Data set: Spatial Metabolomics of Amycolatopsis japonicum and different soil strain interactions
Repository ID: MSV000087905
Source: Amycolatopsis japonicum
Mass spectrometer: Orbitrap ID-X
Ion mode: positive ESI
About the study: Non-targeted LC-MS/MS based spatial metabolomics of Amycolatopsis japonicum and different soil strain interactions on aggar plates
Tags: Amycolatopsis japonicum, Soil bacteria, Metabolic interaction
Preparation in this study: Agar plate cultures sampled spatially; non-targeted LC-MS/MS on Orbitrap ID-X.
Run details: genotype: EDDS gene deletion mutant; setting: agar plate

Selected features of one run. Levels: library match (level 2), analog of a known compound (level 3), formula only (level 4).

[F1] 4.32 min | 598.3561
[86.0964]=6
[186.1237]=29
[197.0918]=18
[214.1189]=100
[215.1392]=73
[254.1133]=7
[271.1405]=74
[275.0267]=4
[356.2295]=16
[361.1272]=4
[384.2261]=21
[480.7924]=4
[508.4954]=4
No confident match or formula.

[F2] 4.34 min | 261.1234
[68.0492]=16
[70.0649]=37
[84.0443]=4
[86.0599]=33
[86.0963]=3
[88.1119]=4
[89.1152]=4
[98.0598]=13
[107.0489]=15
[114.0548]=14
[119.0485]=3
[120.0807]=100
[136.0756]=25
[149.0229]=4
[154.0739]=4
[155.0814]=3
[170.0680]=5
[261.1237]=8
Ion C14H17N2O3+, likely [M+H]+ of C14H16N2O3; structure open. Class: Carboxylic acids and derivatives. Estimated probability 0.94.
Structure candidates for C14H16N2O3 [M+H]+, most likely first: 0.30 cyclo(Phe-4-Hyp), O=C1C(Cc2ccccc2)N=C(O)C2CC(O)CN12; 0.27 cyclo(tyrosyl-prolyl), O=C1NC(Cc2ccc(O)cc2)C(=O)N2CCCC12; 0.09 cyclo(-L-Phe-D-6-Hyp), O=C1C(Cc2ccccc2)N=C(O)C2(O)CCCN12; 0.03 O=C1NC(Cc2ccccc2)C(=O)N2CCC(O)C12; 0.31 other
Annotated peaks: 68.0492 C4H6N+; 70.0649 C4H8N+; 86.0599 C4H8NO+; 98.0598 C5H8NO+; 107.0489 C7H7O+; 114.0548 C5H8NO2+; 120.0807 C8H10N+; 136.0756 C8H10NO+; 149.0229 C8H5O3+; 261.1237 C14H17N2O3+ (precursor)

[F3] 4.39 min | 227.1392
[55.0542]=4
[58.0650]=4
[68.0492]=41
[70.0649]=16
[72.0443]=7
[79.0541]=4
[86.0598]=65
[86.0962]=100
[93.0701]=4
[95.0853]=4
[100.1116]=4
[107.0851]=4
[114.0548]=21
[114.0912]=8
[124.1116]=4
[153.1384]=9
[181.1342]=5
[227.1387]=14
Formula C11H18N2O3, ion [M+H]+. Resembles cyclo(L-Leu-L-4-Hyp) (CC(C)CC1NC(=O)C2CC(O)CN2C1=O) but not peak for peak; possibly an isomer. Belongs to Organic acids and derivatives / Carboxylic acids and derivatives.
Annotated peaks: 58.0650 C3H8N+; 68.0492 C4H6N+; 70.0649 C4H8N+; 72.0443 C3H6NO+; 86.0598 C4H8NO+; 86.0962 C5H12N+; 93.0701 C7H9+; 107.0851 C8H11+; 114.0548 C5H8NO2+; 114.0912 C6H12NO+; 124.1116 C8H14N+; 153.1384 C9H17N2+; 181.1342 C10H17N2O+; 227.1387 C11H19N2O3+ (precursor)

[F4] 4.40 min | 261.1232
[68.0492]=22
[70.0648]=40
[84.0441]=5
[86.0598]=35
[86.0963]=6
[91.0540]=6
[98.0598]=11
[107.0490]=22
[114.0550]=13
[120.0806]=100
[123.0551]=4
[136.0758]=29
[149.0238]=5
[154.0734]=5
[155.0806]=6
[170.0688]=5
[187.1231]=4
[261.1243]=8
Ion C14H17N2O3+, likely [M+H]+ of C14H16N2O3; structure open. Class: Carboxylic acids and derivatives. Estimated probability 0.94.
Structure candidates for C14H16N2O3 [M+H]+, most likely first: 0.30 cyclo(Phe-4-Hyp), O=C1C(Cc2ccccc2)N=C(O)C2CC(O)CN12; 0.27 cyclo(tyrosyl-prolyl), O=C1NC(Cc2ccc(O)cc2)C(=O)N2CCCC12; 0.09 cyclo(-L-Phe-D-6-Hyp), O=C1C(Cc2ccccc2)N=C(O)C2(O)CCCN12; 0.03 O=C1NC(Cc2ccccc2)C(=O)N2CCC(O)C12; 0.31 other
Annotated peaks: 68.0492 C4H6N+; 70.0648 C4H8N+; 84.0441 C4H6NO+; 86.0598 C4H8NO+; 86.0963 C5H12N+; 91.0540 C7H7+; 98.0598 C5H8NO+; 107.0490 C7H7O+; 114.0550 C5H8NO2+; 120.0806 C8H10N+; 123.0551 C6H7N2O+; 136.0758 C8H10NO+; 149.0238 C8H5O3+; 155.0806 C7H11N2O2+; 187.1231 C12H15N2+; 261.1243 C14H17N2O3+ (precursor)

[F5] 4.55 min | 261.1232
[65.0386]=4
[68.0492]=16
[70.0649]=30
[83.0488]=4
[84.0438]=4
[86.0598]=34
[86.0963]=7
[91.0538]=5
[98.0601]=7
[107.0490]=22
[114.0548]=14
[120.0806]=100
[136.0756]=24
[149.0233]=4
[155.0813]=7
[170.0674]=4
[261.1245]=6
Composition C14H17N2O3+; not identified further. Class: Carboxylic acids and derivatives. Estimated probability 1.00.
Annotated peaks: 68.0492 C4H6N+; 70.0649 C4H8N+; 84.0438 C4H6NO+; 86.0598 C4H8NO+; 86.0963 C5H12N+; 91.0538 C7H7+; 98.0601 C5H8NO+; 107.0490 C7H7O+; 114.0548 C5H8NO2+; 120.0806 C8H10N+; 136.0756 C8H10NO+; 149.0233 C8H5O3+; 155.0813 C7H11N2O2+; 261.1245 C14H17N2O3+ (precursor)

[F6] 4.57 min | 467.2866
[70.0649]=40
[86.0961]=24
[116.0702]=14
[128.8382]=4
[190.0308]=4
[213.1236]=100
Composition C23H39N4O6+; not identified further. Class: Polypeptides. Estimated probability 0.98.
Annotated peaks: 70.0649 C4H8N+; 86.0961 C5H12N+; 116.0702 C5H10NO2+; 213.1236 C10H17N2O3+

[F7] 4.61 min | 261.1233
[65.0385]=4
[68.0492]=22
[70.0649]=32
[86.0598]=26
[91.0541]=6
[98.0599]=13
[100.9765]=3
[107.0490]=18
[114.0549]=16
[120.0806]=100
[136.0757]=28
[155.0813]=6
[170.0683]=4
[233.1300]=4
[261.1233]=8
Composition C14H17N2O3+; not identified further. Class: Carboxylic acids and derivatives. Estimated probability 1.00.
Annotated peaks: 68.0492 C4H6N+; 70.0649 C4H8N+; 86.0598 C4H8NO+; 91.0541 C7H7+; 98.0599 C5H8NO+; 107.0490 C7H7O+; 114.0549 C5H8NO2+; 120.0806 C8H10N+; 136.0757 C8H10NO+; 155.0813 C7H11N2O2+; 261.1233 C14H17N2O3+ (precursor)

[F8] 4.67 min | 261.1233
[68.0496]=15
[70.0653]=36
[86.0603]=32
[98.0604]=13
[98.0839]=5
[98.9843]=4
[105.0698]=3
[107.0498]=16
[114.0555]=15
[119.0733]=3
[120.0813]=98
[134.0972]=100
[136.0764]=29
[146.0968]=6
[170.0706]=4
Ion C14H17N2O3+, likely [M+H]+ of C14H16N2O3; structure open. Class: Carboxylic acids and derivatives. Estimated probability 0.90.
Structure candidates for C14H16N2O3 [M+H]+, most likely first: 0.30 cyclo(Phe-4-Hyp), O=C1C(Cc2ccccc2)N=C(O)C2CC(O)CN12; 0.27 cyclo(tyrosyl-prolyl), O=C1NC(Cc2ccc(O)cc2)C(=O)N2CCCC12; 0.09 cyclo(-L-Phe-D-6-Hyp), O=C1C(Cc2ccccc2)N=C(O)C2(O)CCCN12; 0.03 O=C1NC(Cc2ccccc2)C(=O)N2CCC(O)C12; 0.31 other
Annotated peaks: 68.0496 C4H6N+; 70.0653 C4H8N+; 86.0603 C4H8NO+; 98.0604 C5H8NO+; 107.0498 C7H7O+; 114.0555 C5H8NO2+; 120.0813 C8H10N+; 134.0972 C9H12N+; 136.0764 C8H10NO+; 146.0968 C10H12N+

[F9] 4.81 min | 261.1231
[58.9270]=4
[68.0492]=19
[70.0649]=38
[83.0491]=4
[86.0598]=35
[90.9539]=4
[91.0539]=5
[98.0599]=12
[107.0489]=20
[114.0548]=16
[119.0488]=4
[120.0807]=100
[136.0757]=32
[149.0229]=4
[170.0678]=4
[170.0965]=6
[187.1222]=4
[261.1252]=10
Ion C14H17N2O3+, likely [M+H]+ of C14H16N2O3; structure open. Class: Carboxylic acids and derivatives. Estimated probability 0.94.
Structure candidates for C14H16N2O3 [M+H]+, most likely first: 0.30 cyclo(Phe-4-Hyp), O=C1C(Cc2ccccc2)N=C(O)C2CC(O)CN12; 0.27 cyclo(tyrosyl-prolyl), O=C1NC(Cc2ccc(O)cc2)C(=O)N2CCCC12; 0.09 cyclo(-L-Phe-D-6-Hyp), O=C1C(Cc2ccccc2)N=C(O)C2(O)CCCN12; 0.03 O=C1NC(Cc2ccccc2)C(=O)N2CCC(O)C12; 0.31 other
Annotated peaks: 68.0492 C4H6N+; 70.0649 C4H8N+; 83.0491 C5H7O+; 86.0598 C4H8NO+; 91.0539 C7H7+; 98.0599 C5H8NO+; 107.0489 C7H7O+; 114.0548 C5H8NO2+; 120.0807 C8H10N+; 136.0757 C8H10NO+; 149.0229 C8H5O3+; 170.0965 C12H12N+; 261.1252 C14H17N2O3+ (precursor)

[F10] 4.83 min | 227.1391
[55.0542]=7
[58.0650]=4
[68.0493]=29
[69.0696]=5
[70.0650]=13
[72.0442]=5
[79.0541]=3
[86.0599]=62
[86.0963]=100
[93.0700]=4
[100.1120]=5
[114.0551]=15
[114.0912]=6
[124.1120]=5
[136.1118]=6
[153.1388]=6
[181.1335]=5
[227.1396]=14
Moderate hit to cyclo(L-Leu-L-4-Hyp), C1C(O)CC2C(=O)NC(CC(C)C)C(=O)N12; C11H18N2O3 as [M+H]+. The formula is firmer than the structure. Belongs to Organic acids and derivatives / Carboxylic acids and derivatives.
Annotated peaks: 58.0650 C3H8N+; 68.0493 C4H6N+; 69.0696 C5H9+; 70.0650 C4H8N+; 72.0442 C3H6NO+; 86.0599 C4H8NO+; 86.0963 C5H12N+; 93.0700 C7H9+; 114.0551 C5H8NO2+; 114.0912 C6H12NO+; 124.1120 C8H14N+; 136.1118 C9H14N+; 153.1388 C9H17N2+; 181.1335 C10H17N2O+; 227.1396 C11H19N2O3+ (precursor)

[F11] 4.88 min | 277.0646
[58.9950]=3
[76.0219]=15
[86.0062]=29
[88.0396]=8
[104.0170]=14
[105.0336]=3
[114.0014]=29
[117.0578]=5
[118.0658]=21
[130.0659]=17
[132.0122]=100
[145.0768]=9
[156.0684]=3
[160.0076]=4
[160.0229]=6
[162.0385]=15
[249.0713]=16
Unknown.

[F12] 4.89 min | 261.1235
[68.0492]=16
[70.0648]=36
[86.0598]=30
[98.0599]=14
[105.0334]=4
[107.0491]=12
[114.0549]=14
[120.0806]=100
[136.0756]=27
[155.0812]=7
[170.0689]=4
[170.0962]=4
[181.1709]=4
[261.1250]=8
Composition C14H17N2O3+; not identified further. Class: Carboxylic acids and derivatives. Estimated probability 1.00.
Annotated peaks: 68.0492 C4H6N+; 70.0648 C4H8N+; 86.0598 C4H8NO+; 98.0599 C5H8NO+; 105.0334 C7H5O+; 107.0491 C7H7O+; 114.0549 C5H8NO2+; 120.0806 C8H10N+; 136.0756 C8H10NO+; 155.0812 C7H11N2O2+; 170.0962 C12H12N+; 261.1250 C14H17N2O3+ (precursor)

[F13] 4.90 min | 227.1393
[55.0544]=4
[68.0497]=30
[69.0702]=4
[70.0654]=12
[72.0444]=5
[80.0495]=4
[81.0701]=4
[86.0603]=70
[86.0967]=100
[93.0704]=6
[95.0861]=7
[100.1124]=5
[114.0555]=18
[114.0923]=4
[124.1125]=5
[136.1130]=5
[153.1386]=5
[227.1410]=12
Formula C11H18N2O3, ion [M+H]+. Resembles cyclo(L-Leu-L-4-Hyp) (C1(CC(C)C)NC(=O)C2CC(O)CN2C1=O) but not peak for peak; possibly an isomer. Class: Organic acids and derivatives / Carboxylic acids and derivatives.
Annotated peaks: 68.0497 C4H6N+; 69.0702 C5H9+; 70.0654 C4H8N+; 72.0444 C3H6NO+; 80.0495 C5H6N+; 81.0701 C6H9+; 86.0603 C4H8NO+; 86.0967 C5H12N+; 93.0704 C7H9+; 114.0555 C5H8NO2+; 124.1125 C8H14N+; 153.1386 C9H17N2+; 227.1410 C11H19N2O3+ (precursor)

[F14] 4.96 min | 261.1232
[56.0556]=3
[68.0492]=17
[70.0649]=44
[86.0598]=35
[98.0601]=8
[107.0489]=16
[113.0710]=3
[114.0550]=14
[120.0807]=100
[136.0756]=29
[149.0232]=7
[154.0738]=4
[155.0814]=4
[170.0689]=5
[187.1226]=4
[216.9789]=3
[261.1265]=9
Ion C14H17N2O3+, likely [M+H]+ of C14H16N2O3; structure open. Class: Carboxylic acids and derivatives. Estimated probability 0.94.
Structure candidates for C14H16N2O3 [M+H]+, most likely first: 0.30 cyclo(Phe-4-Hyp), O=C1C(Cc2ccccc2)N=C(O)C2CC(O)CN12; 0.27 cyclo(tyrosyl-prolyl), O=C1NC(Cc2ccc(O)cc2)C(=O)N2CCCC12; 0.09 cyclo(-L-Phe-D-6-Hyp), O=C1C(Cc2ccccc2)N=C(O)C2(O)CCCN12; 0.03 O=C1NC(Cc2ccccc2)C(=O)N2CCC(O)C12; 0.31 other
Annotated peaks: 68.0492 C4H6N+; 70.0649 C4H8N+; 86.0598 C4H8NO+; 98.0601 C5H8NO+; 107.0489 C7H7O+; 114.0550 C5H8NO2+; 120.0807 C8H10N+; 136.0756 C8H10NO+; 149.0232 C8H5O3+; 155.0814 C7H11N2O2+

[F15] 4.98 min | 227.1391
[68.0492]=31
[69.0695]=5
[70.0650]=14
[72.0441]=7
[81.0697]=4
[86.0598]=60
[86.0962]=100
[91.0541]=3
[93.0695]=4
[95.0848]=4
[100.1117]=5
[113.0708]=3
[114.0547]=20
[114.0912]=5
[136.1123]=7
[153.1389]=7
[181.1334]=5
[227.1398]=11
Tentative: cyclo(L-Leu-L-4-Hyp) (C11H18N2O3, [M+H]+), CC(C)CC1NC(=O)C2CC(O)CN2C1=O, or a close isomer. (Organic acids and derivatives / Carboxylic acids and derivatives).
Annotated peaks: 68.0492 C4H6N+; 69.0695 C5H9+; 70.0650 C4H8N+; 72.0441 C3H6NO+; 81.0697 C6H9+; 86.0598 C4H8NO+; 86.0962 C5H12N+; 93.0695 C7H9+; 114.0547 C5H8NO2+; 114.0912 C6H12NO+; 136.1123 C9H14N+; 153.1389 C9H17N2+; 181.1334 C10H17N2O+; 227.1398 C11H19N2O3+ (precursor)

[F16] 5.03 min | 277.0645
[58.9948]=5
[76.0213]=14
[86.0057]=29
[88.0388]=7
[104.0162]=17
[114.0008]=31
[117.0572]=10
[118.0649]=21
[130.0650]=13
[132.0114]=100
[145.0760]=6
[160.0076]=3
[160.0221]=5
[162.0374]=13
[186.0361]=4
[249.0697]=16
Ion C13H13N2O3S+, likely [M+H]+ of C13H12N2O3S; structure open. Estimated probability 0.83.
Structure candidates for C13H12N2O3S [M+H]+, most likely first: 0.09 O=C(O)C1CSC(c2c[nH]c3ccccc23)C(=O)N1 (in silico); 0.04 O=C(O)C1CSC(=O)C(c2c[nH]c3ccccc23)N1 (in silico); 0.87 other
Annotated peaks: 58.9948 C2H3S+; 76.0213 C2H6NS+; 86.0057 C3H4NS+; 88.0388 C3H6NO2+; 104.0162 C3H6NOS+; 114.0008 C4H4NOS+; 118.0649 C8H8N+; 130.0650 C9H8N+; 132.0114 C4H6NO2S+; 145.0760 C9H9N2+; 160.0221 C9H6NS+; 162.0374 C9H8NS+; 186.0361 C11H8NS+; 249.0697 C12H13N2O2S+

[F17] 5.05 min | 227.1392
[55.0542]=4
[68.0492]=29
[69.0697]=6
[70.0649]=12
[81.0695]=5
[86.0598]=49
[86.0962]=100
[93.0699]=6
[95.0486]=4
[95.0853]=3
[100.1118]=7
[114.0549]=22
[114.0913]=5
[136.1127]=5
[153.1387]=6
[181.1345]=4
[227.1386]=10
Level 3: C11H18N2O3 | [M+H]+ | cyclo(L-Leu-L-4-Hyp) or isomer | CC(C)CC1NC(=O)C2CC(O)CN2C1=O. Compound class: Organic acids and derivatives / Carboxylic acids and derivatives.
Annotated peaks: 68.0492 C4H6N+; 86.0598 C4H8NO+; 86.0962 C5H12N+; 114.0549 C5H8NO2+; 114.0913 C6H12NO+; 136.1127 C9H14N+; 153.1387 C9H17N2+; 227.1386 C11H19N2O3+ (precursor)

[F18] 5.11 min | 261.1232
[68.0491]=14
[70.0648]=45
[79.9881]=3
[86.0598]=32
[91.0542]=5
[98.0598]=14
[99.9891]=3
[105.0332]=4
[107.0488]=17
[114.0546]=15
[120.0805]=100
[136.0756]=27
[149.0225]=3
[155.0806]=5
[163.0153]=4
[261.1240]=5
Composition C14H17N2O3+; not identified further. Class: Carboxylic acids and derivatives. Estimated probability 1.00.
Annotated peaks: 68.0491 C4H6N+; 70.0648 C4H8N+; 86.0598 C4H8NO+; 91.0542 C7H7+; 98.0598 C5H8NO+; 105.0332 C7H5O+; 107.0488 C7H7O+; 114.0546 C5H8NO2+; 120.0805 C8H10N+; 136.0756 C8H10NO+; 155.0806 C7H11N2O2+; 261.1240 C14H17N2O3+ (precursor)

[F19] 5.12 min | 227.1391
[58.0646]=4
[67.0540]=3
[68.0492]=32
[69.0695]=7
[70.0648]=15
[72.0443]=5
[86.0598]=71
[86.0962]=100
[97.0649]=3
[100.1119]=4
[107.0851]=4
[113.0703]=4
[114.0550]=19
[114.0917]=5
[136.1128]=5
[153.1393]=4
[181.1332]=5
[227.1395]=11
Formula C11H18N2O3, ion [M+H]+. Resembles cyclo(L-Leu-L-4-Hyp) (CC(C)CC1NC(=O)C2CC(O)CN2C1=O) but not peak for peak; possibly an isomer. Class: Carboxylic acids and derivatives.
Annotated peaks: 58.0646 C3H8N+; 67.0540 C5H7+; 68.0492 C4H6N+; 69.0695 C5H9+; 70.0648 C4H8N+; 72.0443 C3H6NO+; 86.0598 C4H8NO+; 86.0962 C5H12N+; 107.0851 C8H11+; 114.0550 C5H8NO2+; 114.0917 C6H12NO+; 136.1128 C9H14N+; 153.1393 C9H17N2+; 181.1332 C10H17N2O+; 227.1395 C11H19N2O3+ (precursor)

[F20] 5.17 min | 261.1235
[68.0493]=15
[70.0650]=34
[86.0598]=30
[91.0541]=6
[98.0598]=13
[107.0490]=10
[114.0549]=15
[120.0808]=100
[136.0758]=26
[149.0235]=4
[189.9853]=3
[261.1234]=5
Ion C14H17N2O3+, likely [M+H]+ of C14H16N2O3; structure open. Class: Carboxylic acids and derivatives. Estimated probability 0.94.
Structure candidates for C14H16N2O3 [M+H]+, most likely first: 0.30 cyclo(Phe-4-Hyp), O=C1C(Cc2ccccc2)N=C(O)C2CC(O)CN12; 0.27 cyclo(tyrosyl-prolyl), O=C1NC(Cc2ccc(O)cc2)C(=O)N2CCCC12; 0.09 cyclo(-L-Phe-D-6-Hyp), O=C1C(Cc2ccccc2)N=C(O)C2(O)CCCN12; 0.03 O=C1NC(Cc2ccccc2)C(=O)N2CCC(O)C12; 0.31 other
Annotated peaks: 68.0493 C4H6N+; 70.0650 C4H8N+; 86.0598 C4H8NO+; 91.0541 C7H7+; 98.0598 C5H8NO+; 107.0490 C7H7O+; 114.0549 C5H8NO2+; 120.0808 C8H10N+; 136.0758 C8H10NO+; 261.1234 C14H17N2O3+ (precursor)

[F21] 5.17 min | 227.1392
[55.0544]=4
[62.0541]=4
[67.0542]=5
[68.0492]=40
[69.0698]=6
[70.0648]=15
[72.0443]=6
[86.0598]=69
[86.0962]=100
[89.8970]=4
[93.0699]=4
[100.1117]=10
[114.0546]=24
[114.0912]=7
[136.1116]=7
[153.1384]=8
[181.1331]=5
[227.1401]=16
Tentative: cyclo(L-Leu-L-4-Hyp) (C11H18N2O3, [M+H]+), CC(C)CC1NC(=O)C2CC(O)CN2C1=O, or a close isomer. (Organic acids and derivatives > Carboxylic acids and derivatives).
Annotated peaks: 67.0542 C5H7+; 68.0492 C4H6N+; 69.0698 C5H9+; 70.0648 C4H8N+; 72.0443 C3H6NO+; 86.0598 C4H8NO+; 86.0962 C5H12N+; 93.0699 C7H9+; 114.0546 C5H8NO2+; 114.0912 C6H12NO+; 136.1116 C9H14N+; 153.1384 C9H17N2+; 181.1331 C10H17N2O+; 227.1401 C11H19N2O3+ (precursor)

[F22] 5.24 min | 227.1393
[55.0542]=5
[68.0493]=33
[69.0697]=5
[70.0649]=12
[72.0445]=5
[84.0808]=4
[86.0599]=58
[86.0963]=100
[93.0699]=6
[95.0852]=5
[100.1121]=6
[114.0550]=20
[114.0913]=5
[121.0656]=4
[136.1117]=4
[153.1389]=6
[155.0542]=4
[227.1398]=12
Formula C11H18N2O3, ion [M+H]+. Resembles cyclo(L-Leu-L-4-Hyp) (CC(C)CC1NC(=O)C2CC(O)CN2C1=O) but not peak for peak; possibly an isomer. (Carboxylic acids and derivatives).
Annotated peaks: 68.0493 C4H6N+; 69.0697 C5H9+; 70.0649 C4H8N+; 72.0445 C3H6NO+; 86.0599 C4H8NO+; 86.0963 C5H12N+; 93.0699 C7H9+; 114.0550 C5H8NO2+; 114.0913 C6H12NO+; 136.1117 C9H14N+; 153.1389 C9H17N2+; 227.1398 C11H19N2O3+ (precursor)

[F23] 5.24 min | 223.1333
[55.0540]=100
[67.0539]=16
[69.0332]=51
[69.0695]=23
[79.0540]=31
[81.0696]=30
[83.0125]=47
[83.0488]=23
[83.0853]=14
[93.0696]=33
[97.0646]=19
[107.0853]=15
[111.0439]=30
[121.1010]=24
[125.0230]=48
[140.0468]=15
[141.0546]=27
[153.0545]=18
Composition C13H19O3+; not identified further. Estimated probability 1.00.
Annotated peaks: 55.0540 C4H7+; 67.0539 C5H7+; 69.0332 C4H5O+; 69.0695 C5H9+; 79.0540 C6H7+; 81.0696 C6H9+; 83.0125 C4H3O2+; 83.0488 C5H7O+; 83.0853 C6H11+; 93.0696 C7H9+; 97.0646 C6H9O+; 107.0853 C8H11+; 111.0439 C6H7O2+; 121.1010 C9H13+; 125.0230 C6H5O3+; 140.0468 C7H8O3+•; 141.0546 C7H9O3+; 153.0545 C8H9O3+

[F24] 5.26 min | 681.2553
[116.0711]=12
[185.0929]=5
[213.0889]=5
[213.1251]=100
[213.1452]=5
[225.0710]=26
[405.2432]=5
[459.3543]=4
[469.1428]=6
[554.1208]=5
No confident match or formula.

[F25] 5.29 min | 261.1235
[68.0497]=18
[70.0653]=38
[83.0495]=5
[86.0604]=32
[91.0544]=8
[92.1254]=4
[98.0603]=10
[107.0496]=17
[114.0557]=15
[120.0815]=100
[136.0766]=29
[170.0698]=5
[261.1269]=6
Ion C14H17N2O3+, likely [M+H]+ of C14H16N2O3; structure open. Class: Carboxylic acids and derivatives. Estimated probability 0.94.
Structure candidates for C14H16N2O3 [M+H]+, most likely first: 0.30 cyclo(Phe-4-Hyp), O=C1C(Cc2ccccc2)N=C(O)C2CC(O)CN12; 0.27 cyclo(tyrosyl-prolyl), O=C1NC(Cc2ccc(O)cc2)C(=O)N2CCCC12; 0.09 cyclo(-L-Phe-D-6-Hyp), O=C1C(Cc2ccccc2)N=C(O)C2(O)CCCN12; 0.03 O=C1NC(Cc2ccccc2)C(=O)N2CCC(O)C12; 0.31 other
Annotated peaks: 68.0497 C4H6N+; 70.0653 C4H8N+; 83.0495 C5H7O+; 86.0604 C4H8NO+; 91.0544 C7H7+; 98.0603 C5H8NO+; 107.0496 C7H7O+; 114.0557 C5H8NO2+; 120.0815 C8H10N+

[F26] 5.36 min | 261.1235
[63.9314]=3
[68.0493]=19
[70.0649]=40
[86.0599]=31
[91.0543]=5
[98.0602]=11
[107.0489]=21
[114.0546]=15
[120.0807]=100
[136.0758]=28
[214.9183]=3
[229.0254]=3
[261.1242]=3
Composition C14H17N2O3+; not identified further. Class: Carboxylic acids and derivatives. Estimated probability 1.00.
Annotated peaks: 68.0493 C4H6N+; 70.0649 C4H8N+; 86.0599 C4H8NO+; 91.0543 C7H7+; 98.0602 C5H8NO+; 107.0489 C7H7O+; 114.0546 C5H8NO2+; 120.0807 C8H10N+; 136.0758 C8H10NO+; 261.1242 C14H17N2O3+ (precursor)

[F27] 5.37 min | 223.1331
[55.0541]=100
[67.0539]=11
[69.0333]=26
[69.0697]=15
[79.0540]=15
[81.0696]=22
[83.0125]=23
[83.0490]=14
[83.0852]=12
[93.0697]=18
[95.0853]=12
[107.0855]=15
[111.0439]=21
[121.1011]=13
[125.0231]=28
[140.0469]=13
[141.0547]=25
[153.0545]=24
Composition C13H19O3+; not identified further. Estimated probability 1.00.
Annotated peaks: 55.0541 C4H7+; 67.0539 C5H7+; 69.0333 C4H5O+; 69.0697 C5H9+; 79.0540 C6H7+; 81.0696 C6H9+; 83.0125 C4H3O2+; 83.0490 C5H7O+; 83.0852 C6H11+; 93.0697 C7H9+; 95.0853 C7H11+; 107.0855 C8H11+; 111.0439 C6H7O2+; 121.1011 C9H13+; 125.0231 C6H5O3+; 140.0469 C7H8O3+•; 141.0547 C7H9O3+; 153.0545 C8H9O3+

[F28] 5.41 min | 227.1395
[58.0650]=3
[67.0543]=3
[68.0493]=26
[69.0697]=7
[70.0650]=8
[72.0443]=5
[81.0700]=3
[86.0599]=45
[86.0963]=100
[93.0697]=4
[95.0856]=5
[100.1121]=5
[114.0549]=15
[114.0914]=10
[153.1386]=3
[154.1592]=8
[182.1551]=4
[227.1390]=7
C11H18N2O3, [M+H]+: cyclo(L-Leu-L-4-Hyp) or an isomer (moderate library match). CC(C)CC1NC(=O)C2CC(O)CN2C1=O. Class: Organic acids and derivatives / Carboxylic acids and derivatives.
Annotated peaks: 68.0493 C4H6N+; 86.0599 C4H8NO+; 86.0963 C5H12N+; 114.0549 C5H8NO2+; 114.0914 C6H12NO+; 153.1386 C9H17N2+; 227.1390 C11H19N2O3+ (precursor)

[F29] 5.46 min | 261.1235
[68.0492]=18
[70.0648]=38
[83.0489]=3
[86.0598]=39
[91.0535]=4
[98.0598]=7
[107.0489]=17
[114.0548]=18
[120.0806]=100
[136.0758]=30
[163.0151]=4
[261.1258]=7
Ion C14H17N2O3+, likely [M+H]+ of C14H16N2O3; structure open. Class: Carboxylic acids and derivatives. Estimated probability 0.94.
Structure candidates for C14H16N2O3 [M+H]+, most likely first: 0.30 cyclo(Phe-4-Hyp), O=C1C(Cc2ccccc2)N=C(O)C2CC(O)CN12; 0.27 cyclo(tyrosyl-prolyl), O=C1NC(Cc2ccc(O)cc2)C(=O)N2CCCC12; 0.09 cyclo(-L-Phe-D-6-Hyp), O=C1C(Cc2ccccc2)N=C(O)C2(O)CCCN12; 0.03 O=C1NC(Cc2ccccc2)C(=O)N2CCC(O)C12; 0.31 other
Annotated peaks: 68.0492 C4H6N+; 70.0648 C4H8N+; 86.0598 C4H8NO+; 91.0535 C7H7+; 98.0598 C5H8NO+; 107.0489 C7H7O+; 114.0548 C5H8NO2+; 120.0806 C8H10N+; 136.0758 C8H10NO+; 261.1258 C14H17N2O3+ (precursor)
